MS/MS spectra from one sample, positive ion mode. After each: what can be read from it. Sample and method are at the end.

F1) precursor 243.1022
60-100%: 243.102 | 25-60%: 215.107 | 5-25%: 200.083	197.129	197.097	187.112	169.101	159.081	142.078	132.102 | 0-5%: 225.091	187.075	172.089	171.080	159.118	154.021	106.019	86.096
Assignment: The ion is C15H15O3+. tR 4.0 min.
Assigned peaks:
- 142.078 C11H10+•
- 159.081 C11H11O+ (C4H4O2 lost)
- 169.101 C13H13+ (C2H2O3 lost)
- 187.075 C12H11O2+ (C3H4O lost)
- 187.112 C13H15O+ (C2O2 lost)
- 197.097 C14H13O+ (CH2O2 lost)
- 200.083 C13H12O2+•
- 215.107 C14H15O2+ (CO lost)
- 225.091 C15H13O2+ (H2O lost)
- 243.102 precursor

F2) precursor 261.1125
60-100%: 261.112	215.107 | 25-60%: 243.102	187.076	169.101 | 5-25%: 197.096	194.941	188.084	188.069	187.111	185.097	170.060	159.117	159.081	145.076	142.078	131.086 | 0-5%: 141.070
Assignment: The ion is C15H17O4+. tR 4.1 min.
Assigned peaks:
- 131.086 C10H11+
- 141.070 C11H9+
- 142.078 C11H10+•
- 159.081 C11H11O+
- 159.117 C12H15+
- 169.101 C13H13+ (C2H4O4 lost)
- 185.097 C13H13O+ (C2H4O3 lost)
- 187.076 C12H11O2+ (C3H6O2 lost)
- 187.111 C13H15O+ (C2H2O3 lost)
- 197.096 C14H13O+ (CH2O2 + H2O lost)
- 215.107 C14H15O2+ (CH2O2 lost)
- 243.102 C15H15O3+ (H2O lost)
- 261.112 precursor

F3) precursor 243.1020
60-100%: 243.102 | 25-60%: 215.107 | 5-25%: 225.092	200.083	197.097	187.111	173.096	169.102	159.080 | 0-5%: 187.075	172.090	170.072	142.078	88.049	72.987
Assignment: The ion is C15H15O3+. Co-elutes with F2, which gives this ion as a fragment: possibly formed in the source. tR 4.1 min.
Assigned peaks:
- 159.080 C11H11O+ (C4H4O2 lost)
- 169.102 C13H13+ (C2H2O3 lost)
- 173.096 C12H13O+ (C3H2O2 lost)
- 187.075 C12H11O2+ (C3H4O lost)
- 187.111 C13H15O+ (C2O2 lost)
- 197.097 C14H13O+ (CH2O2 lost)
- 200.083 C13H12O2+•
- 215.107 C14H15O2+ (CO lost)
- 225.092 C15H13O2+ (H2O lost)
- 243.102 precursor

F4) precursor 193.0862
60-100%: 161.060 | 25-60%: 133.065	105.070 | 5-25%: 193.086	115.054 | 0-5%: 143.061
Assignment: The ion is C11H13O3+. Class: Phenols. tR 3.5 min.
Assigned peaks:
- 105.070 C8H9+ (C3H4O3 lost)
- 115.054 C9H7+ (C2H6O3 lost)
- 133.065 C9H9O+ (C2H4O2 lost)
- 161.060 C10H9O2+ (CH4O lost)
- 193.086 precursor

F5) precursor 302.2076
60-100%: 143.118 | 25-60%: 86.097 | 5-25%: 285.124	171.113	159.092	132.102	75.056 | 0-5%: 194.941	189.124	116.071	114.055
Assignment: Ion C14H28N3O4+, likely [M+H]+ of C14H27N3O4; structure open. tR 3.6 min.
Assigned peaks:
- 75.056 C2H7N2O+
- 86.097 C5H12N+
- 132.102 C6H14NO2+
- 143.118 C7H15N2O+
- 159.092 C10H11N2+
- 171.113 C8H15N2O2+
- 189.124 C8H17N2O3+
Chance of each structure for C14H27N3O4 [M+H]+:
- Gly-Ile-Ile, CCC(C)C(NC(=O)C(NC(=O)CN)C(C)CC)C(=O)O, p=0.17
- Gly-Leu-Ile, CCC(C)C(NC(=O)C(CC(C)C)NC(=O)CN)C(=O)O, p=0.05
- Gly-Ile-Leu, CCC(C)C(NC(=O)CN)C(=O)NC(CC(C)C)C(=O)O, p=0.04
- something else, p=0.74

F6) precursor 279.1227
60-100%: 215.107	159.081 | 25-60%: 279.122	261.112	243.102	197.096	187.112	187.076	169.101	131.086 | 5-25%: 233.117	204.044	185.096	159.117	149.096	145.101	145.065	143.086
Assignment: The ion is C15H19O5+. Class: Prenol lipids. tR 4.2 min.
Assigned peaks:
- 131.086 C10H11+
- 143.086 C11H11+
- 145.065 C10H9O+
- 145.101 C11H13+
- 149.096 C10H13O+
- 159.081 C11H11O+
- 159.117 C12H15+
- 169.101 C13H13+
- 185.096 C13H13O+ (C2H6O4 lost)
- 187.076 C12H11O2+ (C3H8O3 lost)
- 187.112 C13H15O+ (C2H4O4 lost)
- 197.096 C14H13O+ (CH6O4 lost)
- 215.107 C14H15O2+ (CH2O2 + H2O lost)
- 233.117 C14H17O3+ (CH2O2 lost)
- 243.102 C15H15O3+ (2 H2O lost)
- 261.112 C15H17O4+ (H2O lost)
- 279.122 precursor

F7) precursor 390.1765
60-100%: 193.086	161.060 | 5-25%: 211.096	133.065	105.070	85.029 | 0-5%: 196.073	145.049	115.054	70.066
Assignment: Neutral formula C17H24O9 ([M+NH4]+); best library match Syringin, SMILES COc1cc(C=CCO)cc(OC)c1OC1OC(CO)C(O)C(O)C1O. Isomers are not excluded. Belongs to Organic oxygen compounds / Organooxygen compounds. tR 3.5 min.
Assigned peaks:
- 85.029 C4H5O2+
- 105.070 C8H9+
- 115.054 C9H7+
- 133.065 C9H9O+
- 145.049 C6H9O4+
- 161.060 C10H9O2+
- 193.086 C11H13O3+
- 211.096 C11H15O4+

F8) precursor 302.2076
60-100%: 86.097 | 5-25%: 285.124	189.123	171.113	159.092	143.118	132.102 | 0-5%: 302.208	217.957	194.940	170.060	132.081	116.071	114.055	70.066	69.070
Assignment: Ion C14H28N3O4+, likely [M+H]+ of C14H27N3O4; structure open. tR 3.7 min.
Assigned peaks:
- 86.097 C5H12N+
- 132.102 C6H14NO2+
- 143.118 C7H15N2O+
- 159.092 C10H11N2+
- 171.113 C8H15N2O2+
- 189.123 C8H17N2O3+
- 302.208 precursor
Chance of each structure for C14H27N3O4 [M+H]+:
- CC(C)CC(N)C(=O)NCC(=O)NC(CC(C)C)C(=O)O, p=0.13
- Leu-Gly-Ile, CCC(C)C(NC(=O)CNC(=O)C(N)CC(C)C)C(=O)O, p=0.08
- Ile-Gly-Leu, CCC(C)C(N)C(=O)NCC(=O)NC(CC(C)C)C(=O)O, p=0.07
- Ile-Gly-Ile, CCC(C)C(N)C(=O)NCC(=O)NC(C(=O)O)C(C)CC, p=0.05
- something else, p=0.67

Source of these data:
Mass spectrometer: Q Exactive
Sample: method: reverse phase C18, positive ESI, Q Exactive; extract: methanol-water 4:1; material: Lettuce
Title: Burger ingredients common human diet
MassIVE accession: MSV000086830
